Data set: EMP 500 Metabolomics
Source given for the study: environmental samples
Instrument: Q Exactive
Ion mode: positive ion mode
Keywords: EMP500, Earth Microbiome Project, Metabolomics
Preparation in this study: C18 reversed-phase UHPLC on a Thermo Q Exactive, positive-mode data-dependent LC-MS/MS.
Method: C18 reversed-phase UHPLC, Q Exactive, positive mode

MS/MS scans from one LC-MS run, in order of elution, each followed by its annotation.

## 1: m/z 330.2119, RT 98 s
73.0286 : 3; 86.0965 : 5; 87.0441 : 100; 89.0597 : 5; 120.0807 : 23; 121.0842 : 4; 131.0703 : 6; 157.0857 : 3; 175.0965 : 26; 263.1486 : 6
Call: Ion formula C13H32NO8+; adduct and structure open. This ion alone may not settle the call.

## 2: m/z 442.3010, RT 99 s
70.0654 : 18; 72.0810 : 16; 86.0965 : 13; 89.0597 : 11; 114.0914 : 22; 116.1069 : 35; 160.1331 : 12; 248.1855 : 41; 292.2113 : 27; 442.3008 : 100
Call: Ion formula C20H44NO9+; adduct and structure open. Class: Benzene and substituted derivatives.

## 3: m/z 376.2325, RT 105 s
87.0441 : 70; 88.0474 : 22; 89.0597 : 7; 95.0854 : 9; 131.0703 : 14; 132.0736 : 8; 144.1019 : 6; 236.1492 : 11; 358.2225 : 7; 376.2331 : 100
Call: Ion formula C18H34NO7+; adduct and structure open.
